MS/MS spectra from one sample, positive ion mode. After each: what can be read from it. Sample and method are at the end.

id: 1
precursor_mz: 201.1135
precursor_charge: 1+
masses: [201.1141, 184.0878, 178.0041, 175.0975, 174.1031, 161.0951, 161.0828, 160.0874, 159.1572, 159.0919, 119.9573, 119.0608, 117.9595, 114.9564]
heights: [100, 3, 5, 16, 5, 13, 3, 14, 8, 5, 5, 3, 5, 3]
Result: The ion is C11H13N4+. Retention time: 189 s.
Peak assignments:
- 201.1141: C11H13N4+ (precursor)
- 184.0878: C11H10N3+ (NH3 lost)
- 175.0975: C9H11N4+ (C2H2 lost)
- 174.1031: C10H12N3+ (HCN lost)
- 161.0951: C9H11N3+•
- 161.0828: C8H9N4+ (C3H4 lost)
- 160.0874: C9H10N3+ (C2H3N lost)
- 159.0919: C10H11N2+ (CH2N2 lost)
- 119.0608: C7H7N2+ (C4H6N2 lost)

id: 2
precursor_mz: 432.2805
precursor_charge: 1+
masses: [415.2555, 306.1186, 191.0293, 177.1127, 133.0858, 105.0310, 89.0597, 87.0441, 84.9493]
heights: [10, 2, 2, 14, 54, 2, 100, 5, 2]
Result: [M+NH4]+ of C18H38O10: Nonaethylene glycol, OCCOCCOCCOCCOCCOCCOCCOCCOCCO, or an isomer much like it. Likely class: Organooxygen compounds. Retention time: 121 s.
Peak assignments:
- 415.2555: C18H39O10+ (NH3 lost)
- 177.1127: C8H17O4+
- 133.0858: C6H13O3+
- 89.0597: C4H9O2+
- 87.0441: C4H7O2+
Structure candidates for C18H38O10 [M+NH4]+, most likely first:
- Nonaethylene glycol, OCCOCCOCCOCCOCCOCCOCCOCCOCCO, p=0.44
- not listed, p=0.56

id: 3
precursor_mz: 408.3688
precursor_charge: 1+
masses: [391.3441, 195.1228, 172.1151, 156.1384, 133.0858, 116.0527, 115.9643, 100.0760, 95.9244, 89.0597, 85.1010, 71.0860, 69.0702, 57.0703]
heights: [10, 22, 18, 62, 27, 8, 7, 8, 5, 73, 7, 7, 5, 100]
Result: The ion is C22H50NO5+. Likely class: Organooxygen compounds. Retention time: 175 s.
Peak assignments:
- 195.1228: C8H19O5+
- 156.1384: C9H18NO+
- 85.1010: C6H13+
- 71.0860: C5H11+
- 69.0702: C5H9+
- 57.0703: C4H9+

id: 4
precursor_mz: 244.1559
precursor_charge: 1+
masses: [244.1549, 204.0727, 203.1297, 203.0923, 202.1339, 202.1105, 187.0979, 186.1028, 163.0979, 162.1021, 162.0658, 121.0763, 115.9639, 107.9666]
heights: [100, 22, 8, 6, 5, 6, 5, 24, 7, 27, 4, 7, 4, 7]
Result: The ion is C13H18N5+. This ion alone may not settle the call. Retention time: 354 s.
Peak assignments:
- 244.1549: C13H18N5+ (precursor)
- 203.1297: C11H15N4+ (C2H3N lost)
- 202.1339: C12H16N3+ (CH2N2 lost)
- 187.0979: C10H11N4+ (C3H7N lost)
- 186.1028: C11H12N3+ (C2H6N2 lost)
- 163.0979: C8H11N4+ (C5H7N lost)
- 162.1021: C9H12N3+ (C4H6N2 lost)
- 121.0763: C7H9N2+

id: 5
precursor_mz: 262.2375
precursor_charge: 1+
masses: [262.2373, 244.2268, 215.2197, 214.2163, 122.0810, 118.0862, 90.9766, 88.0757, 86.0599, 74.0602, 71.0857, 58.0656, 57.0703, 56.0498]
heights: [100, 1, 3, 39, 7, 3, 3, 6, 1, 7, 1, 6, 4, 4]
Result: The ion is C14H32NO3+. Retention time: 133 s.
Peak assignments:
- 262.2373: C14H32NO3+ (precursor)
- 214.2163: C13H28NO+ (CH4O2 lost)
- 122.0810: C4H12NO3+
- 118.0862: C5H12NO2+
- 88.0757: C4H10NO+
- 74.0602: C3H8NO+
- 58.0656: C3H8N+
- 57.0703: C4H9+
- 56.0498: C3H6N+

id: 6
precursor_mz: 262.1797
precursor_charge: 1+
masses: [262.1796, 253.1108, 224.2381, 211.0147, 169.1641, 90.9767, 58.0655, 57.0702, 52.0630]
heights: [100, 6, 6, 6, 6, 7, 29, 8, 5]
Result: The ion is C16H24NO2+. Retention time: 202 s.
Peak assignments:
- 262.1796: C16H24NO2+ (precursor)
- 58.0655: C3H8N+
- 57.0702: C4H9+
Structure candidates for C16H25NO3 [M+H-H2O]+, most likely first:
- Axomadol, COc1cccc(C2(O)CC(O)CCC2CN(C)C)c1, p=0.30
- not listed, p=0.70

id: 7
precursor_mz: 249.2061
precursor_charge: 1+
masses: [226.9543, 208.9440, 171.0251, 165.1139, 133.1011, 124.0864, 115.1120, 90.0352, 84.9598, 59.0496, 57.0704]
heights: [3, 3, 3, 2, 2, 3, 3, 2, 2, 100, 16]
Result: Likely formula C13H28O4 ([M+H]+, ion C13H29O4+). Likely class: Organooxygen compounds. Retention time: 627 s.
Peak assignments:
- 59.0496: C3H7O+
- 57.0704: C4H9+
Structure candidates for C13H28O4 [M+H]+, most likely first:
- Tri(propylene glycol) butyl ether, CCCCOCC(C)OCC(C)OCC(C)O, p=0.11
- 2-[2-(2-butoxypropoxy)propoxy]propan-1-ol, CCCCOC(C)COC(C)COC(C)CO, p=0.04
- 3-[3-(3-butoxypropoxy)propoxy]propan-1-ol, CCCCOCCCOCCCOCCCO, p=0.03
- not listed, p=0.82

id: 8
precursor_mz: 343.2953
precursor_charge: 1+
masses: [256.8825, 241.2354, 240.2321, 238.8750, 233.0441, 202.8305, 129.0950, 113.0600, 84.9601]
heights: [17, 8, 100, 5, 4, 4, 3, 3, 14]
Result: The ion is C19H39N2O3+. Likely class: Carboxylic acids and derivatives. Retention time: 141 s.
Peak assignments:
- 240.2321: C15H30NO+

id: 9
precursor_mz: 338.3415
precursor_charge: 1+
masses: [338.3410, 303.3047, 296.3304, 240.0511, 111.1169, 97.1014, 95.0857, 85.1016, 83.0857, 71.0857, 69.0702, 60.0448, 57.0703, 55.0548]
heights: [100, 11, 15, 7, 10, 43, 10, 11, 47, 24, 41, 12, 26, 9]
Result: The ion is C22H44NO+. Retention time: 157 s.
Peak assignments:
- 338.3410: C22H44NO+ (precursor)
- 303.3047: C22H39+ (H2O + NH3 lost)
- 296.3304: C20H42N+ (C2H2O lost)
- 111.1169: C8H15+
- 97.1014: C7H13+
- 95.0857: C7H11+
- 85.1016: C6H13+
- 83.0857: C6H11+
- 71.0857: C5H11+
- 69.0702: C5H9+
- 60.0448: C2H6NO+
- 57.0703: C4H9+
- 55.0548: C4H7+

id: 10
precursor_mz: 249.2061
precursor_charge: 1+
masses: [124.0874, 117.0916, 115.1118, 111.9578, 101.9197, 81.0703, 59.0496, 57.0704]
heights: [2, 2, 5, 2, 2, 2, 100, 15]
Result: Likely formula C13H28O4 ([M+H]+, ion C13H29O4+). Likely class: Organooxygen compounds. Retention time: 147 s.
Peak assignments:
- 115.1118: C7H15O+
- 59.0496: C3H7O+
- 57.0704: C4H9+
Structure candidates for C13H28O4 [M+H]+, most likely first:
- Tri(propylene glycol) butyl ether, CCCCOCC(C)OCC(C)OCC(C)O, p=0.11
- 2-[2-(2-butoxypropoxy)propoxy]propan-1-ol, CCCCOC(C)COC(C)COC(C)CO, p=0.04
- 3-[3-(3-butoxypropoxy)propoxy]propan-1-ol, CCCCOCCCOCCCOCCCO, p=0.03
- not listed, p=0.82

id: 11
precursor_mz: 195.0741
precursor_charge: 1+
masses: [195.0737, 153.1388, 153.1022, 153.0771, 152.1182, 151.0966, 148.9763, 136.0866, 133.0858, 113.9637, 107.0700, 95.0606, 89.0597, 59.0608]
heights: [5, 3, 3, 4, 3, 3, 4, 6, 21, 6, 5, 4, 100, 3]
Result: The ion is C7H12N2NaO3+. This ion alone may not settle the call. Retention time: 344 s.
Peak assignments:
- 195.0737: C7H12N2NaO3+ (precursor)
- 107.0700: C4H11O3+ (C3HN2Na lost)
- 89.0597: C4H9O2+

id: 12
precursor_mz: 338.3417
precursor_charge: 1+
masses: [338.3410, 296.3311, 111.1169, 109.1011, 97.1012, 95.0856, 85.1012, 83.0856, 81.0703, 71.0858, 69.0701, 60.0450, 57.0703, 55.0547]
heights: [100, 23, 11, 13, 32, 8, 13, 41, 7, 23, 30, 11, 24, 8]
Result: The ion is C22H44NO+. Retention time: 637 s.
Peak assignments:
- 338.3410: C22H44NO+ (precursor)
- 296.3311: C20H42N+ (C2H2O lost)
- 111.1169: C8H15+
- 109.1011: C8H13+
- 97.1012: C7H13+
- 95.0856: C7H11+
- 85.1012: C6H13+
- 83.0856: C6H11+
- 81.0703: C6H9+
- 71.0858: C5H11+
- 69.0701: C5H9+
- 60.0450: C2H6NO+
- 57.0703: C4H9+
- 55.0547: C4H7+

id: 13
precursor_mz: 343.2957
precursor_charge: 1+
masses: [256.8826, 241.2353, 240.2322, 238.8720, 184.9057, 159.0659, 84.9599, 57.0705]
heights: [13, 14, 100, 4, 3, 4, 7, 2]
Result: The ion is C19H39N2O3+. Likely class: Carboxylic acids and derivatives. Retention time: 622 s.
Peak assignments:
- 240.2322: C15H30NO+

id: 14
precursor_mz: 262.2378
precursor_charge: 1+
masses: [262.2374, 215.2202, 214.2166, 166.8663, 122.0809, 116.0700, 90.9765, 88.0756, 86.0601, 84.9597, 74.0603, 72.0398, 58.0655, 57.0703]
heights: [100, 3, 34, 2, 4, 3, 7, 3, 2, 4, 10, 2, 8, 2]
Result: The ion is C14H32NO3+. Likely class: Organonitrogen compounds. Retention time: 615 s.
Peak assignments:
- 262.2374: C14H32NO3+ (precursor)
- 214.2166: C13H28NO+ (CH4O2 lost)
- 122.0809: C4H12NO3+
- 116.0700: C5H10NO2+
- 88.0756: C4H10NO+
- 86.0601: C4H8NO+
- 74.0603: C3H8NO+
- 58.0655: C3H8N+
- 57.0703: C4H9+
Structure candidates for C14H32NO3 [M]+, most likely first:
- CCCCCCCCCC[N+](O)(CCO)CCO (in silico), p=0.15
- not listed, p=0.85

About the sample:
MS platform: Q Exactive
Study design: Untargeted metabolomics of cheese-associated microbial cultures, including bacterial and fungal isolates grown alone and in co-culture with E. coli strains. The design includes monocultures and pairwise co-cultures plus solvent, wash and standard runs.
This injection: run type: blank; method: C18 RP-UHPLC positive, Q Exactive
Project: cheese cultures - Jan 2018
Accession: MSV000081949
